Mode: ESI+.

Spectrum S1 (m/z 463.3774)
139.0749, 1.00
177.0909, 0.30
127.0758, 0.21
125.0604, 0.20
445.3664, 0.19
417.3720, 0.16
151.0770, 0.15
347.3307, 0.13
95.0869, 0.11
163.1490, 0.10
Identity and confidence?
Ion formula C29H51O4+; adduct and structure open. Elutes at 8.6 min.
Structure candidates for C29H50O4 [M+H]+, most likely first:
- 0.20 Alpha-Tocospiro A, CC(=O)C1(O)C(C)=C(C)C(=O)C12CCC(C)(CCCC(C)CCCC(C)CCCC(C)C)O2
- 0.10 (3beta,22R,23R,24S)-3,22,23-Trihydroxystigmastan-6-one, CCC(C(C)C)C(O)C(O)C(C)C1CCC2C3CC(=O)C4CC(O)CCC4(C)C3CCC12C
- 0.70 something else
Peaks:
- 445.3664 C29H49O3+ (loss of H2O)
- 417.3720 C28H49O2+ (loss of CH2O2)
- 347.3307 C24H43O+
- 177.0909 C11H13O2+
- 139.0749 C8H11O2+
- 127.0758 C7H11O2+
- 125.0604 C7H9O2+

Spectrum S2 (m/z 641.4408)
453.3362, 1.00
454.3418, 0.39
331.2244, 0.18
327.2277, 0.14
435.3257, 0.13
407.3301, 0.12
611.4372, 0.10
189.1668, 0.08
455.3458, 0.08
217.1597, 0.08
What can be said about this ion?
Likely formula C39H60O7 ([M+H]+, ion C39H61O7+). Likely class: Prenol lipids. Elutes at 7.1 min.
Peaks:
- 453.3362 C30H45O3+
- 435.3257 C30H43O2+
- 407.3301 C29H43O+

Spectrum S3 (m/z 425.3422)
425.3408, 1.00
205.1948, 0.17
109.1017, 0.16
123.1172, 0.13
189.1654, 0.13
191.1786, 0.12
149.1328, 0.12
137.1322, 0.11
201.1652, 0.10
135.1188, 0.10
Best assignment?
Ion formula C29H45O2+; adduct and structure open. Elutes at 8.1 min.
Peaks:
- 425.3408 C29H45O2+ (precursor)
- 205.1948 C15H25+
- 191.1786 C14H23+
- 149.1328 C11H17+
- 137.1322 C10H17+
- 123.1172 C9H15+
- 109.1017 C8H13+

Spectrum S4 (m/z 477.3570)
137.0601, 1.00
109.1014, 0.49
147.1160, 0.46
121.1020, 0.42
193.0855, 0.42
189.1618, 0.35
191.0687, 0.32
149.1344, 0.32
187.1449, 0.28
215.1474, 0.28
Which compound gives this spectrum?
Ion formula C29H49O5+; adduct and structure open. Elutes at 7.0 min.
Peaks:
- 193.0855 C11H13O3+
- 137.0601 C8H9O2+
- 109.1014 C8H13+

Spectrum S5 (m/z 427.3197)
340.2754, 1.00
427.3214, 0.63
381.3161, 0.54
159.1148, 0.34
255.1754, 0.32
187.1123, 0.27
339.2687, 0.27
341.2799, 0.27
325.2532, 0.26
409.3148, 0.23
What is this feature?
Ion formula C28H43O3+; adduct and structure open. Elutes at 7.4 min.
Structure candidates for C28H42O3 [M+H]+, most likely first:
- 0.13 C=C(C)C(C)C=CC(C)C1CCC2C1(C)CCC1C23C=CC2(CC(O)CCC12C)OO3
- 0.87 something else
Peaks:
- 427.3214 C28H43O3+ (precursor)
- 381.3161 C27H41O+ (loss of CH2O2)
- 340.2754 C24H36O+•
- 339.2687 C24H35O+ (loss of C4H8O2)
- 325.2532 C23H33O+
- 255.1754 C18H23O+
- 187.1123 C13H15O+

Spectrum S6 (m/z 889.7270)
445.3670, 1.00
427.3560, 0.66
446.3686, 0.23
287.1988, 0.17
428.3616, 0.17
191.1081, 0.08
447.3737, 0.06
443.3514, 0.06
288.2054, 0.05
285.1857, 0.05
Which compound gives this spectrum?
Ion formula C58H97O6+; adduct and structure open. Likely class: Steroids and steroid derivatives. Elutes at 6.6 min.
Peaks:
- 445.3670 C29H49O3+
- 443.3514 C29H47O3+
- 427.3560 C29H47O2+
- 285.1857 C19H25O2+

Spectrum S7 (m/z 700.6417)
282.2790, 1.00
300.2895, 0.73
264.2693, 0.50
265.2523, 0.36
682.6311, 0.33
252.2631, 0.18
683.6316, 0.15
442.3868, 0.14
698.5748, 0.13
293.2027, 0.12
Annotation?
Likely formula C42H85NO6 ([M+H]+, ion C42H86NO6+). Elutes at 11.6 min.
Peaks:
- 682.6311 C42H84NO5+ (loss of H2O)
- 442.3868 C26H52NO4+
- 300.2895 C18H38NO2+
- 282.2790 C18H36NO+
- 265.2523 C18H33O+
- 264.2693 C18H34N+

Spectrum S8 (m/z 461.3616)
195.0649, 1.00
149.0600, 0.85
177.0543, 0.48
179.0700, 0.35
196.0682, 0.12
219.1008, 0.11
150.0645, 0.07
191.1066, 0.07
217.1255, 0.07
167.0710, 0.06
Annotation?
Ion formula C29H49O4+; adduct and structure open. Likely class: Prenol lipids. Elutes at 8.7 min.
Peaks:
- 219.1008 C13H15O3+
- 195.0649 C10H11O4+
- 191.1066 C12H15O2+
- 179.0700 C10H11O3+
- 177.0543 C10H9O3+
- 167.0710 C9H11O3+
- 149.0600 C9H9O2+

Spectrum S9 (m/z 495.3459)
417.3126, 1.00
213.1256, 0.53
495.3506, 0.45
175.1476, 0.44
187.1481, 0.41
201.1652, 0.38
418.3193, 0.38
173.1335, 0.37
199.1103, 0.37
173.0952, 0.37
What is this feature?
Ion formula C30H48NaO4+; adduct and structure open. Another ion of the same compound would help confirm this. Elutes at 7.6 min.
Peaks:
- 418.3193 C28H43NaO+•
- 417.3126 C28H42NaO+ (loss of C2H6O3)
- 213.1256 C13H18NaO+
- 187.1481 C14H19+
- 175.1476 C13H19+
- 173.0952 C12H13O+

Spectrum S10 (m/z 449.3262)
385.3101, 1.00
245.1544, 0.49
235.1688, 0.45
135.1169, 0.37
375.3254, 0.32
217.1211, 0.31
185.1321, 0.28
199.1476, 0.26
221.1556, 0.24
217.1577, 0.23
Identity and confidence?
Ion formula probably C27H45O5+. Elutes at 6.8 min.
Peaks:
- 385.3101 C26H41O2+ (loss of CH2O2 + H2O)
- 375.3254 C25H43O2+ (loss of C2H2O3)
- 245.1544 C16H21O2+
- 235.1688 C15H23O2+
- 217.1577 C15H21O+
- 217.1211 C14H17O2+
- 199.1476 C15H19+
- 185.1321 C14H17+

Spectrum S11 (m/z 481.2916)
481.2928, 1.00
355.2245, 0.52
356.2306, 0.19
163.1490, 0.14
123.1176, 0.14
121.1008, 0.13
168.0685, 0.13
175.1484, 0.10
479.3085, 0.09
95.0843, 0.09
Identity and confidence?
Ion formula C28H42NaO5+; adduct and structure open. Another ion of the same compound would help confirm this. Elutes at 7.3 min.
Peaks:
- 481.2928 C28H42NaO5+ (precursor)
- 355.2245 C21H32NaO3+
- 175.1484 C13H19+
- 163.1490 C12H19+
- 123.1176 C9H15+

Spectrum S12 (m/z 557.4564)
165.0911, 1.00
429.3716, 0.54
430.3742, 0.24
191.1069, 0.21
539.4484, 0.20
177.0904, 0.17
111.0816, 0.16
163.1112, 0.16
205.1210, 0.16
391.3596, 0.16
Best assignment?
Ion formula C36H61O4+; adduct and structure open. Elutes at 8.9 min.
Peaks:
- 429.3716 C29H49O2+
- 205.1210 C13H17O2+
- 191.1069 C12H15O2+
- 177.0904 C11H13O2+
- 165.0911 C10H13O2+
- 163.1112 C11H15O+

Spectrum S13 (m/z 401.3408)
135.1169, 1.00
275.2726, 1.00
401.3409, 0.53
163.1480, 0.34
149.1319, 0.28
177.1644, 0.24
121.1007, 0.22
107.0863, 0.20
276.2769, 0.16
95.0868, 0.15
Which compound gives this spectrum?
Ion formula C27H45O2+; adduct and structure open. Elutes at 8.6 min.
Peaks:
- 401.3409 C27H45O2+ (precursor)
- 275.2726 C20H35+
- 177.1644 C13H21+
- 163.1480 C12H19+
- 149.1319 C11H17+
- 107.0863 C8H11+

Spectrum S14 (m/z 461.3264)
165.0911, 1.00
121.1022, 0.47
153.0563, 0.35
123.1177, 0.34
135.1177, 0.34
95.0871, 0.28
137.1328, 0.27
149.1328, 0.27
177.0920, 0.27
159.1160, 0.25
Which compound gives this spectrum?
Ion formula C28H45O5+; adduct and structure open. Elutes at 7.7 min.
Peaks:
- 165.0911 C10H13O2+
- 159.1160 C12H15+
- 149.1328 C11H17+
- 137.1328 C10H17+
- 123.1177 C9H15+

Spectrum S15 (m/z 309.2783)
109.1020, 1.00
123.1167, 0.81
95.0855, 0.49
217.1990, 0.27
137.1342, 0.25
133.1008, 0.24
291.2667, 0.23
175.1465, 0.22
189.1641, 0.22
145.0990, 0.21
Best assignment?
Ion formula C20H37O2+; adduct and structure open. Elutes at 6.6 min.
Peaks:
- 291.2667 C20H35O+ (loss of H2O)
- 123.1167 C9H15+
- 109.1020 C8H13+
- 95.0855 C7H11+

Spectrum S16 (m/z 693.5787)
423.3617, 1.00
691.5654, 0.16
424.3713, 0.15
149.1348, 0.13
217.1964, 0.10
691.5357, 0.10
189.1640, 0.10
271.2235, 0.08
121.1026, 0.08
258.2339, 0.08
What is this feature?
Not annotated. Elutes at 11.0 min.

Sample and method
Sample origin: Atta texana
Mass spectrometer: maXis
Material: fungus garden
Setting: fungus garden layer D
Extract: dichloromethane-methanol (2:1)
Method: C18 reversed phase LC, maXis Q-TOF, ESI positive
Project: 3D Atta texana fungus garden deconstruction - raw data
Keywords: Atta texana, Fungus-growing Atta texana
MassIVE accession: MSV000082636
